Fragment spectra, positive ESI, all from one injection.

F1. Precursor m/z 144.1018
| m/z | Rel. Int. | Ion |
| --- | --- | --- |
| 70.066 | 72 | C4H8N+ loss of C3H6O2 |
| 71.050 | 258 | C4H7O+ loss of C3H7NO |
| 72.081 | 63 | C4H10N+ loss of C3H4O2 |
| 81.034 | 81 | C5H5O+ loss of C2H9NO |
| 84.045 | 55 | C4H6NO+ loss of C3H8O |
| 84.960 | 144 |  |
| 85.029 | 63 | C4H5O2+ loss of C3H9N |
| 98.060 | 539 | C5H8NO+ loss of C2H6O |
| 98.097 | 99 | C6H12N+ loss of CH2O2 |
| 99.044 | 1000 | C5H7O2+ loss of C2H7N |
| 126.055 | 46 |  |
| 127.039 | 265 |  |
| 144.102 | 187 | C7H14NO2+ (precursor) |
ID: Ion formula C7H14NO2+; adduct and structure open. (p = 0.99). Eluted at 67 s. CE 30.

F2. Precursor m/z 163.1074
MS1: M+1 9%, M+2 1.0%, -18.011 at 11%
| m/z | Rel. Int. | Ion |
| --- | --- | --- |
| 56.050 | 51 | C3H6N+ |
| 74.024 | 83 | C2H4NO2+ loss of C4H11NO |
| 82.014 | 60 |  |
| 82.066 | 413 | C5H8N+ loss of CH7NO3 |
| 84.081 | 65 | C5H10N+ loss of CH5NO3 |
| 100.025 | 311 |  |
| 100.076 | 290 | C5H10NO+ loss of CH5NO2 |
| 102.055 | 100 | C4H8NO2+ loss of C2H7NO |
| 118.035 | 167 |  |
| 128.071 | 1000 | C6H10NO2+ loss of H2O + NH3 |
| 129.074 | 54 |  |
| 145.097 | 149 | C6H13N2O2+ loss of H2O |
| 146.030 | 44 |  |
| 146.081 | 137 | C6H12NO3+ loss of NH3 |
| 163.108 | 146 | C6H15N2O3+ (precursor) |
ID: C6H15N2O3+; most likely C6H14N2O3 as [M+H]+. No structure assigned. Class: Carboxylic acids and derivatives. (p = 0.96). Eluted at 78 s. CE 30.
Structure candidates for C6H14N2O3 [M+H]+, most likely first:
  5-hydroxylysine, NCC(O)CCC(N)C(=O)O: 0.37
  2,6-diamino-6-hydroxyhexanoic acid, NC(O)CCCC(N)C(=O)O: 0.05
  none of these: 0.58

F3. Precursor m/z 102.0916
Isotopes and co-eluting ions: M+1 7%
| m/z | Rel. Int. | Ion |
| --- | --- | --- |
| 58.066 | 85 | C3H8N+ loss of C2H4O |
| 59.074 | 153 |  |
| 72.045 | 11 | C3H6NO+ loss of C2H6 |
| 87.068 | 225 |  |
| 102.092 | 1000 | C5H12NO+ (precursor) |
ID: Ion formula C5H12NO+; adduct and structure open. (p = 1.00). Eluted at 84 s. CE 30.

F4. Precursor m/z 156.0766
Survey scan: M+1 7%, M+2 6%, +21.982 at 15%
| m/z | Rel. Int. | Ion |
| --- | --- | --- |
| 95.061 | 58 | C5H7N2+ loss of CH3NO2 |
| 110.072 | 1000 | C5H8N3+ histidine immonium |
| 156.077 | 290 | C6H10N3O2+ (precursor) |
ID: histidine, NC(Cc1c[nH]cn1)C(=O)O; C6H9N3O2, [M+H]+. No standard was run. Class: Carboxylic acids and derivatives. (p = 0.91). Eluted at 79 s. CE 30.
Structure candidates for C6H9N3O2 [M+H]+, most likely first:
  histidine, NC(Cc1c[nH]cn1)C(=O)O: 0.91
  none of these: 0.09

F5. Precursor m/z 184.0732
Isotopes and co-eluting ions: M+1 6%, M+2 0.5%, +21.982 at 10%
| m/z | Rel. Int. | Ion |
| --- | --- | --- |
| 60.082 | 72 | C3H10N+ |
| 86.097 | 324 | C5H12N+ loss of H3PO4 |
| 125.000 | 173 | C2H6O4P+ loss of C3H9N |
| 184.073 | 1000 | C5H15NO4P+ (precursor) |
ID: Ion formula C5H15NO4P+; adduct and structure open. Possibly formed in the source. (p = 1.00). Eluted at 87 s. CE 30.

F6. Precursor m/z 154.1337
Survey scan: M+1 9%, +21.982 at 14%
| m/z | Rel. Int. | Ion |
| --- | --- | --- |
| 60.082 | 101 | C3H10N+ loss of C5H6N2 |
| 95.061 | 327 | C5H7N2+ loss of C3H9N |
| 154.134 | 1000 | C8H16N3+ (precursor) |
ID: Ion formula C8H16N3+; adduct and structure open. Possibly formed in the source. (p = 0.99). Eluted at 84 s. CE 30.

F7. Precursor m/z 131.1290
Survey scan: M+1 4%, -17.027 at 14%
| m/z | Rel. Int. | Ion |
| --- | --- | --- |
| 60.056 | 396 |  |
| 70.980 | 59 |  |
| 72.081 | 1000 | C4H10N+ loss of CH5N3 |
| 72.938 | 61 |  |
| 84.012 | 41 |  |
| 84.045 | 108 |  |
| 86.097 | 170 |  |
| 88.991 | 93 |  |
| 97.076 | 49 |  |
| 102.022 | 161 |  |
| 107.001 | 131 |  |
| 114.103 | 338 | C5H12N3+ loss of NH3 |
| 120.033 | 71 |  |
| 131.129 | 227 | C5H15N4+ (precursor) |
ID: Ion formula C5H15N4+; adduct and structure open. This ion alone may not settle the call. (p = 0.96). Eluted at 74 s. CE 30.

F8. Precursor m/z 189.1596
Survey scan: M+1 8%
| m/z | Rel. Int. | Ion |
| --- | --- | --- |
| 60.082 | 453 | C3H10N+ protonated trimethylamine |
| 84.081 | 596 | C5H10N+ |
| 130.086 | 1000 | C6H12NO2+ loss of C3H9N |
| 189.160 | 785 | C9H21N2O2+ (precursor) |
ID: Nepsilon,nepsilon,nepsilon-trimethyllysine, C9H20N2O2, [M+H]+, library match (level 2). SMILES C[N+](C)(C)CCCCC(N)C(=O)[O-]. Eluted at 81 s. CE 30.

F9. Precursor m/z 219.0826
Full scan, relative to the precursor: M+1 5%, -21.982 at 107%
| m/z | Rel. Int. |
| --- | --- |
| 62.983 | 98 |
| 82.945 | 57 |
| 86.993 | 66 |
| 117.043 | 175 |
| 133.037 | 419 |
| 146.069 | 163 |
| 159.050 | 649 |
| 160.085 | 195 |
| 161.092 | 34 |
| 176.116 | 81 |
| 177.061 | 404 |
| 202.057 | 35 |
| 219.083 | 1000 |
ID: Not annotated. Eluted at 82 s. CE 30.

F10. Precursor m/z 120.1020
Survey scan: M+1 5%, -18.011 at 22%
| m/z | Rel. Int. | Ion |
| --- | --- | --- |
| 102.092 | 465 | C5H12NO+ loss of H2O |
| 120.102 | 1000 | C5H14NO2+ (precursor) |
ID: Ion formula C5H14NO2+; adduct and structure open. (p = 1.00). Eluted at 84 s. CE 30.

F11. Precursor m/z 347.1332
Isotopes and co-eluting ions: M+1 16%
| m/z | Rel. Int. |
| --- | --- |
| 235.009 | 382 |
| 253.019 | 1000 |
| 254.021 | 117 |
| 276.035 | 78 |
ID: No annotation. Eluted at 71 s. CE 30.

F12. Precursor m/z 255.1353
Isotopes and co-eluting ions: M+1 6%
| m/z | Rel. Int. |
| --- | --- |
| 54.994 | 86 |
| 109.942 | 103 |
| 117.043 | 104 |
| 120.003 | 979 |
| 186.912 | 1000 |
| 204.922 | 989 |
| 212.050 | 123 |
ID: Not annotated. Eluted at 82 s. CE 30.

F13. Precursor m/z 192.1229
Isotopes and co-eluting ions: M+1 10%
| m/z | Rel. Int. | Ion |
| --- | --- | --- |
| 57.034 | 21 | C3H5O+ |
| 60.082 | 118 | C3H10N+ |
| 102.092 | 462 | C5H12NO+ loss of C3H6O3 |
| 115.039 | 22 | C5H7O3+ loss of C3H11NO |
| 124.923 | 59 |  |
| 133.050 | 34 | C5H9O4+ loss of C3H9N |
| 192.123 | 1000 | C8H18NO4+ (precursor) |
ID: Ion formula C8H18NO4+; adduct and structure open. (p = 1.00). Eluted at 85 s. CE 30.
Structure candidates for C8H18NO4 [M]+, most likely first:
  C[N+](C)(C)CC(O)C(O)C(O)C=O (in silico): 0.10
  C[N+](C)(C)CC1OC(O)C(O)C1O (in silico): 0.05
  none of these: 0.85

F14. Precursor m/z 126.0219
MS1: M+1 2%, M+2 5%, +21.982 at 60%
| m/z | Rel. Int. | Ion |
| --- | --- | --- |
| 108.012 | 533 | C2H6NO2S+ loss of H2O |
| 108.996 | 23 | C2H5O3S+ loss of NH3 |
| 126.022 | 1000 | C2H8NO3S+ (precursor) |
ID: Taurine, NCCS(=O)(=O)O; C2H7NO3S, [M+H]+. No standard was run. Class: Organic sulfonic acids and derivatives. (p = 0.96). Eluted at 87 s. CE 30.
Structure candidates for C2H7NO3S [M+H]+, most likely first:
  Taurine, NCCS(=O)(=O)O: 0.96
  none of these: 0.04

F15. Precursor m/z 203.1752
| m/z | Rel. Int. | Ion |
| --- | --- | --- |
| 60.045 | 136 | C2H6NO+ |
| 102.092 | 1000 | C5H12NO+ |
| 126.055 | 43 |  |
| 138.055 | 136 |  |
| 144.066 | 48 |  |
ID: Ion formula C10H23N2O2+; adduct and structure open. (p = 1.00). Eluted at 87 s. CE 30.

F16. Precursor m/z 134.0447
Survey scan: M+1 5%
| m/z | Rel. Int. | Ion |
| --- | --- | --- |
| 74.024 | 1000 | C2H4NO2+ loss of C2H4O2 |
| 88.040 | 728 | C3H6NO2+ loss of CH2O2 |
| 116.034 | 116 | C4H6NO3+ loss of H2O |
| 134.045 | 69 | C4H8NO4+ (precursor) |
ID: Ion formula C4H8NO4+; adduct and structure open. (p = 1.00). Eluted at 87 s. CE 30.

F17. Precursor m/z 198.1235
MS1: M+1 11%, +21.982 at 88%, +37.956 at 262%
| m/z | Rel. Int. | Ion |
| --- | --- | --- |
| 60.082 | 338 | C3H10N+ |
| 95.061 | 1000 | C5H7N2+ |
| 138.053 | 42 |  |
| 154.134 | 844 | C8H16N3+ loss of CO2 |
| 179.090 | 65 |  |
| 198.124 | 242 | C9H16N3O2+ (precursor) |
ID: Ion formula C9H16N3O2+; adduct and structure open. (p = 1.00). Eluted at 83 s. CE 30.

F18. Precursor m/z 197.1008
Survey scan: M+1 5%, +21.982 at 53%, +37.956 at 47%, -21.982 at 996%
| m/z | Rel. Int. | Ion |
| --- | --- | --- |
| 60.082 | 336 | C3H10N+ |
| 95.061 | 1000 | C5H7N2+ |
| 154.134 | 904 |  |
ID: C6H14N4NaO2+; most likely C6H14N4O2 as [M+Na]+. No structure assigned. Class: Carboxylic acids and derivatives. (p = 0.95). Eluted at 86 s. CE 30.
Structure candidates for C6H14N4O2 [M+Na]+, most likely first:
  Arginine, NC(N)=NCCCC(N)C(=O)O: 0.48
  none of these: 0.52

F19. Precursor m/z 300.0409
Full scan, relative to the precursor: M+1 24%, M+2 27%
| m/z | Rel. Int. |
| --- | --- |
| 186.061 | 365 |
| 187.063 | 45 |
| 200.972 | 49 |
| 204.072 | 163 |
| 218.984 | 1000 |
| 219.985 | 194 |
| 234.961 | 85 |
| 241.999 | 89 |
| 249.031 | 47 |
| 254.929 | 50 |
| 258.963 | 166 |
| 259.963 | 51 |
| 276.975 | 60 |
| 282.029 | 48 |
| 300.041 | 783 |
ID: Unknown. Eluted at 73 s. CE 30.

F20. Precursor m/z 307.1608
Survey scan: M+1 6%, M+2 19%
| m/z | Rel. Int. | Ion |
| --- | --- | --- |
| 60.056 | 282 |  |
| 70.066 | 742 | C4H8N+ |
| 112.087 | 524 | C5H10N3+ |
| 114.103 | 253 | C5H12N3+ |
| 116.071 | 125 | C5H10NO2+ |
| 130.098 | 98 | C5H12N3O+ |
| 131.129 | 98 | C5H15N4+ |
| 150.091 | 108 | C9H12NO+ |
| 158.093 | 144 | C6H12N3O2+ |
| 173.140 | 297 | C7H17N4O+ |
| 175.119 | 515 | C6H15N4O2+ |
| 186.962 | 80 |  |
| 187.144 | 188 | C9H19N2O2+ |
| 187.957 | 229 |  |
| 202.107 | 118 | C9H16NO4+ |
| 209.126 | 604 | C6H17N4O4+ loss of C5H6O2 |
| 212.091 | 198 | C10H14NO4+ loss of CH9N3O2 |
| 217.129 | 81 |  |
| 227.150 | 338 | C10H19N4O2+ loss of CH4O4 |
| 230.102 | 228 | C10H16NO5+ loss of CH7N3O |
| 289.150 | 91 |  |
| 307.161 | 1000 | C11H23N4O6+ (precursor) |
ID: C11H23N4O6+; most likely C11H22N4O6 as [M+H]+. No structure assigned. (p = 0.91). Eluted at 87 s. CE 30.

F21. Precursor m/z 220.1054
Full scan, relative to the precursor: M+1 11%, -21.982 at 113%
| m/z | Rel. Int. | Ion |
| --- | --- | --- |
| 117.043 | 437 | C5H6N2Na+ |
| 133.037 | 1000 | C5H6N2NaO+ loss of C4H9NO |
| 146.069 | 419 | C6H9N3Na+ loss of C3H6O2 |
| 159.050 | 109 |  |
| 160.084 | 468 | C7H11N3Na+ loss of C2H4O2 |
| 161.092 | 117 |  |
| 176.080 | 70 | C7H11N3NaO+ loss of C2H4O |
| 176.116 | 198 | C8H15N3Na+ loss of CO2 |
| 177.061 | 59 |  |
| 220.105 | 475 | C9H15N3NaO2+ (precursor) |
ID: C9H15N3NaO2+; most likely C9H15N3O2 as [M+Na]+. No structure assigned. Class: Carboxylic acids and derivatives. (p = 0.98). Eluted at 83 s. CE 30.
Structure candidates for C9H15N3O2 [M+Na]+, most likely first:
  Hercynine, C[N+](C)(C)C(Cc1cnc[nH]1)C(=O)[O-]: 0.35
  2-[ethyl(methyl)amino]-3-(1H-imidazol-5-yl)propanoic acid, CCN(C)C(Cc1cnc[nH]1)C(=O)O: 0.10
  none of these: 0.55

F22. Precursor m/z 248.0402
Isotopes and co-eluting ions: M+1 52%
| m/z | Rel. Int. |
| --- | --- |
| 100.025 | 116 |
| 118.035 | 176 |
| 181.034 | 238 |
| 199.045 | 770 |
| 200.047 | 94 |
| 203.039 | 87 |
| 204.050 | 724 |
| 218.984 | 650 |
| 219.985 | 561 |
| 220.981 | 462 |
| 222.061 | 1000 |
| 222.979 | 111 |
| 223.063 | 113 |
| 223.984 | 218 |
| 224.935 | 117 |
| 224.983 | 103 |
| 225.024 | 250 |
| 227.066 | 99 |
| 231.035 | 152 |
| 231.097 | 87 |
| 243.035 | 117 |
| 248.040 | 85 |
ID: No annotation. Eluted at 72 s. CE 30.

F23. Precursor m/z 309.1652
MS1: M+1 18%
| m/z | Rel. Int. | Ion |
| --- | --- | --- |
| 81.034 | 94 | C5H5O+ |
| 84.081 | 570 | C5H10N+ |
| 96.045 | 44 | C5H6NO+ |
| 110.060 | 123 | C6H8NO+ |
| 128.071 | 950 | C6H10NO2+ |
| 130.086 | 517 | C6H12NO2+ |
| 142.086 | 41 |  |
| 147.113 | 112 | C6H15N2O2+ |
| 159.113 | 70 | C7H15N2O2+ |
| 210.113 | 74 |  |
| 225.123 | 1000 | C11H17N2O3+ loss of CH8O4 |
| 226.127 | 76 |  |
| 255.134 | 94 | C12H19N2O4+ loss of 3 H2O |
| 258.963 | 136 |  |
| 273.144 | 456 | C12H21N2O5+ loss of 2 H2O |
| 276.974 | 71 |  |
| 287.058 | 129 |  |
| 291.155 | 154 | C12H23N2O6+ loss of H2O |
| 309.166 | 133 | C12H25N2O7+ (precursor) |
ID: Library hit: fructosyl-lysine; C12H24N2O7; [M+H]+; NC(CCCCNCC(=O)C(O)C(O)C(O)CO)C(=O)O. Eluted at 78 s. CE 30.

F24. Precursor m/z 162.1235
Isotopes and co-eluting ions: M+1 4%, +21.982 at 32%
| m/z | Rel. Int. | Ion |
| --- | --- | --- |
| 102.092 | 1000 | C5H12NO+ loss of CH4N2O |
ID: Ion formula C6H16N3O2+; adduct and structure open. (p = 0.99). Eluted at 85 s. CE 30.

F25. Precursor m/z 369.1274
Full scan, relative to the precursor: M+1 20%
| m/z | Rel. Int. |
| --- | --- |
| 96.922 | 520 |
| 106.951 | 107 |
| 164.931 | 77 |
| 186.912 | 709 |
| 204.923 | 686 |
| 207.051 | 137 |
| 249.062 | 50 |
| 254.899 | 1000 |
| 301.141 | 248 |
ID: Unassigned. Eluted at 83 s. CE 30.

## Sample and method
Sample origin: Mus musculus
Mass spectrometer: Thermo Q Exactive Orbitrap
Method: positive mode
Strain: C57BL/6
Time: day 21 after surgery
Material: kidney
Treatment: sham surgery
Dataset: The metabolomic resetting effect of FG4592 in AKI to CKD transition-day 21
Accession: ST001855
